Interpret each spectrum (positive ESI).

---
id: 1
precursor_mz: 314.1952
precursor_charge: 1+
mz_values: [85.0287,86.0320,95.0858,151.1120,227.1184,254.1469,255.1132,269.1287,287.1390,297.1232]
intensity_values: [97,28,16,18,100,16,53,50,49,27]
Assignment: acylcarnitine; CAR 9:2;O; C16H27NO5; [M+H]+. RT 3.2 min.
Fragment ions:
  85.0287 C4H5O2+
  95.0858 C7H11+
  151.1120 C10H15O+

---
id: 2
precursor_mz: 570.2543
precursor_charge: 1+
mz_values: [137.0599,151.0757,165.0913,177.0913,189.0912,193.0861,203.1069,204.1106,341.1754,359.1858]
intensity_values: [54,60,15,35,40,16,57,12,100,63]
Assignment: Likely formula C27H36O12 ([M+NH4]+, ion C27H40NO12+). RT 3.2 min.
Fragment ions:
  137.0599 C8H9O2+
  151.0757 C9H11O2+
  165.0913 C10H13O2+
  177.0913 C11H13O2+
  189.0912 C12H13O2+
  193.0861 C11H13O3+
  203.1069 C13H15O2+
  341.1754 C21H25O4+
  359.1858 C21H27O5+

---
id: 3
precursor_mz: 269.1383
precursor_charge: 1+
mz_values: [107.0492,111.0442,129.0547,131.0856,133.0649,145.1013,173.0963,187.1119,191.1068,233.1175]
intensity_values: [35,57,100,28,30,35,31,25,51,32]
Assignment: Likely formula C14H20O5 ([M+H]+, ion C14H21O5+). RT 3.2 min.
Fragment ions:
  107.0492 C7H7O+
  111.0442 C6H7O2+
  129.0547 C6H9O3+
  131.0856 C10H11+
  133.0649 C9H9O+
  145.1013 C11H13+
  173.0963 C12H13O+ (C2H8O4 lost)
  187.1119 C13H15O+ (CH6O4 lost)
  191.1068 C12H15O2+ (C2H6O3 lost)
  233.1175 C14H17O3+ (2 H2O lost)

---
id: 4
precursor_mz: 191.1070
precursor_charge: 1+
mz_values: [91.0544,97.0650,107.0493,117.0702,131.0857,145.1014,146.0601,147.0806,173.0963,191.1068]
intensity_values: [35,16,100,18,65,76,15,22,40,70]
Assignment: The ion is C12H15O2+. RT 3.2 min.
Fragment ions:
  91.0544 C7H7+
  97.0650 C6H9O+ (C6H6O lost)
  107.0493 C7H7O+ (C5H8O lost)
  117.0702 C9H9+ (C3H6O2 lost)
  131.0857 C10H11+ (C2H4O2 lost)
  145.1014 C11H13+ (CH2O2 lost)
  147.0806 C10H11O+ (C2H4O lost)
  173.0963 C12H13O+ (H2O lost)
  191.1068 precursor

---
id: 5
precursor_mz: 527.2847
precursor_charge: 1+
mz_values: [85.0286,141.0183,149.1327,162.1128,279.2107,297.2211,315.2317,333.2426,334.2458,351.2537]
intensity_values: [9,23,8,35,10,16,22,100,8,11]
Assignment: Likely formula C27H42O10 ([M+H]+, ion C27H43O10+). Class: Steroids and steroid derivatives. RT 3.2 min.
Candidates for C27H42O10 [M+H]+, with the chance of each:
  CC12CC(=O)C3C(CCC4CC(OC5OC(C(=O)O)C(O)C(O)C5O)CCC43C)C1CCC2C(O)CO 0.08
  CC12CCC(O)CC1CCC1C2CCC2(C)C1CCC2(O)C(=O)COC1OC(C(=O)O)C(O)C(O)C1O 0.04
  other 0.88
Fragment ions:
  85.0286 C4H5O2+
  141.0183 C6H5O4+
  149.1327 C11H17+
  279.2107 C21H27+
  297.2211 C21H29O+
  315.2317 C21H31O2+
  333.2426 C21H33O3+
  351.2537 C21H35O4+

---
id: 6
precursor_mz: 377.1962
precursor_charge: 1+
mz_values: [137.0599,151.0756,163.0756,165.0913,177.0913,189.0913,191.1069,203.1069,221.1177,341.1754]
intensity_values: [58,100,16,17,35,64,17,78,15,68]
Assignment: The ion is C21H29O6+. Class: Dibenzylbutane lignans. RT 3.2 min.
Fragment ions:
  137.0599 C8H9O2+
  151.0756 C9H11O2+
  163.0756 C10H11O2+
  165.0913 C10H13O2+
  177.0913 C11H13O2+
  189.0913 C12H13O2+
  191.1069 C12H15O2+
  203.1069 C13H15O2+
  221.1177 C13H17O3+
  341.1754 C21H25O4+ (2 H2O lost)

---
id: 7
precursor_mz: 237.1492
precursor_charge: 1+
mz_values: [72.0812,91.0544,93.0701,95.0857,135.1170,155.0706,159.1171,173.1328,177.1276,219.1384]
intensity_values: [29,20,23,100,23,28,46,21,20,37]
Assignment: The ion is C14H21O3+. RT 3.2 min.
Fragment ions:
  91.0544 C7H7+
  93.0701 C7H9+
  95.0857 C7H11+
  135.1170 C10H15+
  155.0706 C8H11O3+ (C6H10 lost)
  159.1171 C12H15+ (C2H6O3 lost)
  173.1328 C13H17+ (CH2O2 + H2O lost)
  177.1276 C12H17O+ (C2H4O2 lost)
  219.1384 C14H19O2+ (H2O lost)

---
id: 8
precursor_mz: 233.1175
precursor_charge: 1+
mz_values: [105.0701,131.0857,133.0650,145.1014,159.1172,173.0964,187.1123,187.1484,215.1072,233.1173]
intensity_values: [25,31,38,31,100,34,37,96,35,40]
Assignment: The ion is C14H17O3+. RT 3.2 min.
Fragment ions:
  105.0701 C8H9+
  131.0857 C10H11+
  133.0650 C9H9O+
  145.1014 C11H13+ (C3H4O3 lost)
  159.1172 C12H15+ (C2H2O3 lost)
  173.0964 C12H13O+ (C2H4O2 lost)
  187.1123 C13H15O+ (CH2O2 lost)
  215.1072 C14H15O2+ (H2O lost)
  233.1173 precursor

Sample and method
Species: Homo sapiens
Instrument: Q Exactive
Preparation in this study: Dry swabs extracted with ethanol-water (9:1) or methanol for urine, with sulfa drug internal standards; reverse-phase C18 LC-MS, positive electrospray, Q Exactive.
Study design: Metabolomics of human urine, feces and swabs of skin, oral, nasal, anal and vaginal sites from women living along an urbanization gradient, from jungle villages to the city. The design compares rural and urban living within each body site.
Sample metadata: clinical group: healthy; extract: methanol; material: urine; method: C18 positive ESI, Q Exactive
Project: Amerindians UrbanizationGradient
